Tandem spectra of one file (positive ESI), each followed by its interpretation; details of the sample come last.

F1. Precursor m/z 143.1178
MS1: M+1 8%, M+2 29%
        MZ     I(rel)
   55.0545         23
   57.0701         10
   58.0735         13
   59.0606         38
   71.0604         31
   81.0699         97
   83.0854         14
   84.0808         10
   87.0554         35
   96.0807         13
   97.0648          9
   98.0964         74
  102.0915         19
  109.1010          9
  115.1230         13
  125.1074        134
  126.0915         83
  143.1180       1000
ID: Composition C7H15N2O+; not identified further. Retention time: 14.0 min.
Peak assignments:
55.0545 C4H7+
57.0701 C4H9+
59.0606 C2H7N2+
71.0604 C3H7N2+
81.0699 C6H9+
83.0854 C6H11+
84.0808 C5H10N+
87.0554 C3H7N2O+
96.0807 C6H10N+
97.0648 C6H9O+
98.0964 C6H12N+
102.0915 C5H12NO+
115.1230 C6H15N2+
125.1074 C7H13N2+
126.0915 C7H12NO+
143.1180 C7H15N2O+ precursor

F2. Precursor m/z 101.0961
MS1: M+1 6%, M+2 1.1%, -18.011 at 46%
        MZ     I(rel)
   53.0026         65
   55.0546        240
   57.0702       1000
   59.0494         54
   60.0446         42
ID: Likely formula C6H12O ([M+H]+, ion C6H13O+). Likely class: Organooxygen compounds. Retention time: 14.0 min.
Peak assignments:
55.0546 C4H7+
57.0702 C4H9+
59.0494 C3H7O+
Chance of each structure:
n-Butyl vinyl ether, C=COCCCC as [M+H]+ (9%)
2-Butoxyethanol, CCCCOCCO as [M+H-H2O]+ (4%)
1-ethenoxy-2-methylpropane, C=COCC(C)C as [M+H]+ (4%)
3-methylpentanal, CCC(C)CC=O as [M+H]+ (3%)
3,3-Dimethylbutyraldehyde, CC(C)(C)CC=O as [M+H]+ (3%)
other (77%)

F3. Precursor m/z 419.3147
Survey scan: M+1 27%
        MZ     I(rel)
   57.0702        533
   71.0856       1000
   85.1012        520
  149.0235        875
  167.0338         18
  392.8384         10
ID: The ion is best explained as C26H43O4+. Retention time: 14.1 min.
Peak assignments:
57.0702 C4H9+
71.0856 C5H11+
85.1012 C6H13+
149.0235 C8H5O3+

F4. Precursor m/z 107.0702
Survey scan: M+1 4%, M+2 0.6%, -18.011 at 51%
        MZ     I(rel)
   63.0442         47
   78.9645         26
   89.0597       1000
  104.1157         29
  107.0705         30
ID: Composition C4H11O3+; not identified further. Retention time: 14.1 min.
Peak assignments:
63.0442 C2H7O2+
89.0597 C4H9O2+
107.0705 C4H11O3+ precursor
Chance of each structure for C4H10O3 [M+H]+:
Diethylene glycol, OCCOCCO (11%)
1,2,4-Butanetriol, OCCC(O)CO (6%)
other (83%)

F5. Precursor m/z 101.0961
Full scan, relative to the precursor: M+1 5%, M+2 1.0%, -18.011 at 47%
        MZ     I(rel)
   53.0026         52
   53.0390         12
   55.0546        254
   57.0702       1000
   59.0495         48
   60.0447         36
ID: Likely formula C6H12O ([M+H]+, ion C6H13O+). Likely class: Organooxygen compounds. Retention time: 14.1 min.
Peak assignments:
55.0546 C4H7+
57.0702 C4H9+
59.0495 C3H7O+
Chance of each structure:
n-Butyl vinyl ether, C=COCCCC as [M+H]+ (9%)
2-Butoxyethanol, CCCCOCCO as [M+H-H2O]+ (4%)
1-ethenoxy-2-methylpropane, C=COCC(C)C as [M+H]+ (4%)
3-methylpentanal, CCC(C)CC=O as [M+H]+ (3%)
3,3-Dimethylbutyraldehyde, CC(C)(C)CC=O as [M+H]+ (3%)
other (77%)

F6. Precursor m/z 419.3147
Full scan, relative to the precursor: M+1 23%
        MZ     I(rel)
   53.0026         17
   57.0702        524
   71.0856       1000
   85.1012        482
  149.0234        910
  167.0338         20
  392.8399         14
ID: Level 4: C26H43O4+. Retention time: 14.2 min.
Peak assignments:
57.0702 C4H9+
71.0856 C5H11+
85.1012 C6H13+
149.0234 C8H5O3+

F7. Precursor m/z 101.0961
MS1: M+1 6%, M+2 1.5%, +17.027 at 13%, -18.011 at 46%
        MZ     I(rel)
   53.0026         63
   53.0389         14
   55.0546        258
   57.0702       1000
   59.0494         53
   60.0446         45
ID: Likely formula C6H12O ([M+H]+, ion C6H13O+). Likely class: Organooxygen compounds. Retention time: 14.3 min.
Peak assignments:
55.0546 C4H7+
57.0702 C4H9+
59.0494 C3H7O+
Chance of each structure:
n-Butyl vinyl ether, C=COCCCC as [M+H]+ (9%)
2-Butoxyethanol, CCCCOCCO as [M+H-H2O]+ (4%)
1-ethenoxy-2-methylpropane, C=COCC(C)C as [M+H]+ (4%)
3-methylpentanal, CCC(C)CC=O as [M+H]+ (3%)
3,3-Dimethylbutyraldehyde, CC(C)(C)CC=O as [M+H]+ (3%)
other (77%)

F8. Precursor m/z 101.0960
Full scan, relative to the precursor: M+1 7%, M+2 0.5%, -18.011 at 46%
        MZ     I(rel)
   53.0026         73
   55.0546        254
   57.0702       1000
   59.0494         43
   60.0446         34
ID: Likely formula C6H12O ([M+H]+, ion C6H13O+). Likely class: Organooxygen compounds. Retention time: 14.4 min.
Peak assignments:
55.0546 C4H7+
57.0702 C4H9+
59.0494 C3H7O+
Chance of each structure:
n-Butyl vinyl ether, C=COCCCC as [M+H]+ (9%)
2-Butoxyethanol, CCCCOCCO as [M+H-H2O]+ (4%)
1-ethenoxy-2-methylpropane, C=COCC(C)C as [M+H]+ (4%)
3-methylpentanal, CCC(C)CC=O as [M+H]+ (3%)
3,3-Dimethylbutyraldehyde, CC(C)(C)CC=O as [M+H]+ (3%)
other (77%)

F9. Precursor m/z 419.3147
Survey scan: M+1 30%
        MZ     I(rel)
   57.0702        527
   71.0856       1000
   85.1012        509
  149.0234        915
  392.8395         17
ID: Formula only (level 4): ion C26H43O4+; adduct uncertain. Retention time: 14.4 min.
Peak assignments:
57.0702 C4H9+
71.0856 C5H11+
85.1012 C6H13+
149.0234 C8H5O3+

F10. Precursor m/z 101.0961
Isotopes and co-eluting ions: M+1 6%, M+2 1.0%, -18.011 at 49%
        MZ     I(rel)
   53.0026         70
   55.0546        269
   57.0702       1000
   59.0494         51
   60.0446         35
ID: Likely formula C6H12O ([M+H]+, ion C6H13O+). Likely class: Organooxygen compounds. Retention time: 14.5 min.
Peak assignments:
55.0546 C4H7+
57.0702 C4H9+
59.0494 C3H7O+
Chance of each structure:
n-Butyl vinyl ether, C=COCCCC as [M+H]+ (9%)
2-Butoxyethanol, CCCCOCCO as [M+H-H2O]+ (4%)
1-ethenoxy-2-methylpropane, C=COCC(C)C as [M+H]+ (4%)
3-methylpentanal, CCC(C)CC=O as [M+H]+ (3%)
3,3-Dimethylbutyraldehyde, CC(C)(C)CC=O as [M+H]+ (3%)
other (77%)

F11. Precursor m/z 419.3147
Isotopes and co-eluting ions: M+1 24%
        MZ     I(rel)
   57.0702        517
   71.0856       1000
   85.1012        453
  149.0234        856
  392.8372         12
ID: Level 4: C26H43O4+. Retention time: 14.6 min.
Peak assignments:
57.0702 C4H9+
71.0856 C5H11+
85.1012 C6H13+
149.0234 C8H5O3+

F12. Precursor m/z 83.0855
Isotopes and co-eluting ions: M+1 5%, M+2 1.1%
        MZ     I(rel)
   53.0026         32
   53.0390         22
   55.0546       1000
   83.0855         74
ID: Composition C6H11+; not identified further. Retention time: 14.6 min.
Peak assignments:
55.0546 C4H7+
83.0855 C6H11+ precursor

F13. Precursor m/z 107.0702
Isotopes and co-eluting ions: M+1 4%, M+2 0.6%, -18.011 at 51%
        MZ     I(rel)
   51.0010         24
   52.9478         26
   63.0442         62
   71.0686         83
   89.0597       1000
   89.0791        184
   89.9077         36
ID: Likely formula C4H10O3 ([M+H]+, ion C4H11O3+). Likely class: Organooxygen compounds. Retention time: 14.6 min.
Peak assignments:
63.0442 C2H7O2+
89.0597 C4H9O2+
Chance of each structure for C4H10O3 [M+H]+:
Diethylene glycol, OCCOCCO (47%)
other (53%)

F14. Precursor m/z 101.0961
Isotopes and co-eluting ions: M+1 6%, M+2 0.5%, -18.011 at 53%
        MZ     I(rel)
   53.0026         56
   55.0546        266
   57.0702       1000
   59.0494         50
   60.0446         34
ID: Likely formula C6H12O ([M+H]+, ion C6H13O+). Likely class: Organooxygen compounds. Retention time: 14.6 min.
Peak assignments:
55.0546 C4H7+
57.0702 C4H9+
59.0494 C3H7O+
Chance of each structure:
n-Butyl vinyl ether, C=COCCCC as [M+H]+ (9%)
2-Butoxyethanol, CCCCOCCO as [M+H-H2O]+ (4%)
1-ethenoxy-2-methylpropane, C=COCC(C)C as [M+H]+ (4%)
3-methylpentanal, CCC(C)CC=O as [M+H]+ (3%)
3,3-Dimethylbutyraldehyde, CC(C)(C)CC=O as [M+H]+ (3%)
other (77%)

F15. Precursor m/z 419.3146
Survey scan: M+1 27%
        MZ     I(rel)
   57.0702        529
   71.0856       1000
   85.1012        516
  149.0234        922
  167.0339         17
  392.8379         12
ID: The ion is best explained as C26H43O4+. Retention time: 14.7 min.
Peak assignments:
57.0702 C4H9+
71.0856 C5H11+
85.1012 C6H13+
149.0234 C8H5O3+

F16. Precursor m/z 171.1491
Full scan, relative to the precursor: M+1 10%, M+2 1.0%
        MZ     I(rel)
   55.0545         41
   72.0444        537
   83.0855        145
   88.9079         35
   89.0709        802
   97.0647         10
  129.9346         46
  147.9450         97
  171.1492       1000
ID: Likely formula C9H18N2O ([M+H]+, ion C9H19N2O+). Retention time: 14.8 min.
Peak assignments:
55.0545 C4H7+
72.0444 C3H6NO+
83.0855 C6H11+
89.0709 C3H9N2O+
171.1492 C9H19N2O+ precursor
Chance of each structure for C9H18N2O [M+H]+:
3-Cyclohexyl-1,1-dimethylurea, CN(C)C(=O)NC1CCCCC1 (36%)
other (64%)

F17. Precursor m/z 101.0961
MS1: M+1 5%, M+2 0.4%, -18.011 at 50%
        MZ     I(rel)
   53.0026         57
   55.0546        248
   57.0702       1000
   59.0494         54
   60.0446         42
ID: Likely formula C6H12O ([M+H]+, ion C6H13O+). Likely class: Organooxygen compounds. Retention time: 14.8 min.
Peak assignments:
55.0546 C4H7+
57.0702 C4H9+
59.0494 C3H7O+
Chance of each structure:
n-Butyl vinyl ether, C=COCCCC as [M+H]+ (9%)
2-Butoxyethanol, CCCCOCCO as [M+H-H2O]+ (4%)
1-ethenoxy-2-methylpropane, C=COCC(C)C as [M+H]+ (4%)
3-methylpentanal, CCC(C)CC=O as [M+H]+ (3%)
3,3-Dimethylbutyraldehyde, CC(C)(C)CC=O as [M+H]+ (3%)
other (77%)

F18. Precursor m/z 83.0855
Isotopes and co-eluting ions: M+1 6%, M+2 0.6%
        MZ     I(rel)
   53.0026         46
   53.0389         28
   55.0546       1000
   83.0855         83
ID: Composition C6H11+; not identified further. Retention time: 14.8 min.
Peak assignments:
55.0546 C4H7+
83.0855 C6H11+ precursor

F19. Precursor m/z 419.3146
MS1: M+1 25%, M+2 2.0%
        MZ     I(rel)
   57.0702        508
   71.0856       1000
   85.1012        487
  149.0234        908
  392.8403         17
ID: Precursor ion composition C26H43O4+; no structure assigned. Retention time: 14.8 min.
Peak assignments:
57.0702 C4H9+
71.0856 C5H11+
85.1012 C6H13+
149.0234 C8H5O3+

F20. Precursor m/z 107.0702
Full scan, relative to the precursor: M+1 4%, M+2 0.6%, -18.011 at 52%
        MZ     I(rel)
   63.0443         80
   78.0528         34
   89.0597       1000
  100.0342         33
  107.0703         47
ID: Composition C4H11O3+; not identified further. Retention time: 14.9 min.
Peak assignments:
63.0443 C2H7O2+
89.0597 C4H9O2+
107.0703 C4H11O3+ precursor
Chance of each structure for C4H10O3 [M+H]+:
Diethylene glycol, OCCOCCO (11%)
1,2,4-Butanetriol, OCCC(O)CO (7%)
other (82%)

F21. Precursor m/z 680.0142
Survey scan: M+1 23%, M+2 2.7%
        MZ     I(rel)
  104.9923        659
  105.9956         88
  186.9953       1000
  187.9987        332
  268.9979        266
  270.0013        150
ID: Formula only (level 4): C19H14FN7O18S, [M+H]+. Retention time: 15.4 min.

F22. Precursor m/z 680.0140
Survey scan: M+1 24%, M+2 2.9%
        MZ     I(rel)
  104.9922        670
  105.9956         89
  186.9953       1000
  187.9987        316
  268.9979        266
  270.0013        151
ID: C19H15FN7O18S+ fits the precursor and fragments; [M+H]+ of C19H14FN7O18S. Structure not assigned. Retention time: 16.2 min.

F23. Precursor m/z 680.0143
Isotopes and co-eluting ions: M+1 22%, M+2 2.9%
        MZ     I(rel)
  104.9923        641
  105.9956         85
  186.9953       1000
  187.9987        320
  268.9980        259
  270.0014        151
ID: Formula only (level 4): C19H14FN7O18S, [M+H]+. Retention time: 16.7 min.

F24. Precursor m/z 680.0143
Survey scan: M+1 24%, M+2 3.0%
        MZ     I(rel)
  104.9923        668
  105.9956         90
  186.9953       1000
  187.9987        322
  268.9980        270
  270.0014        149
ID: Best formula C19H14FN7O18S as [M+H]+; not identified further. Retention time: 16.8 min.

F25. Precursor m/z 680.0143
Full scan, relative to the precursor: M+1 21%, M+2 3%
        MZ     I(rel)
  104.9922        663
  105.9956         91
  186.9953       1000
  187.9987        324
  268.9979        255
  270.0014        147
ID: Best formula C19H14FN7O18S as [M+H]+; not identified further. Retention time: 17.6 min.

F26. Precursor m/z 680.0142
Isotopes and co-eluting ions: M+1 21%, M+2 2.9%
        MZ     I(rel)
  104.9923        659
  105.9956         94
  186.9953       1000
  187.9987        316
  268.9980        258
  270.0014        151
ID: C19H15FN7O18S+ fits the precursor and fragments; [M+H]+ of C19H14FN7O18S. Structure not assigned. Retention time: 18.2 min.

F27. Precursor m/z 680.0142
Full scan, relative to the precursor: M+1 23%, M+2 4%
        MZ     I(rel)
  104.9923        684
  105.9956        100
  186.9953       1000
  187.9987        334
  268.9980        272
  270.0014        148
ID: Level 4: C19H14FN7O18S | [M+H]+. Retention time: 18.4 min.

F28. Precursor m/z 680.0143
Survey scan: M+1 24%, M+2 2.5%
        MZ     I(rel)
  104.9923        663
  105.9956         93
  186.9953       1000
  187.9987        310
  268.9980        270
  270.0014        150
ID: Formula only (level 4): C19H14FN7O18S, [M+H]+. Retention time: 18.5 min.

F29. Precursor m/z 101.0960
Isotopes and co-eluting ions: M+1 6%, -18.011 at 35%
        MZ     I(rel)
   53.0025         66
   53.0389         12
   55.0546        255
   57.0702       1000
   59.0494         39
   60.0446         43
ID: Likely formula C6H12O ([M+H]+, ion C6H13O+). Likely class: Organooxygen compounds. Retention time: 19.4 min.
Peak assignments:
55.0546 C4H7+
57.0702 C4H9+
Chance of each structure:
n-Butyl vinyl ether, C=COCCCC as [M+H]+ (16%)
2-Butoxyethanol, CCCCOCCO as [M+H-H2O]+ (4%)
1-ethenoxy-2-methylpropane, C=COCC(C)C as [M+H]+ (4%)
3-methylpentanal, CCC(C)CC=O as [M+H]+ (3%)
3,3-Dimethylbutyraldehyde, CC(C)(C)CC=O as [M+H]+ (3%)
other (70%)

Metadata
Acquired on: Thermo Exactive Plus Orbitrap
Run type: blank
Method: HILIC, positive mode
Dataset: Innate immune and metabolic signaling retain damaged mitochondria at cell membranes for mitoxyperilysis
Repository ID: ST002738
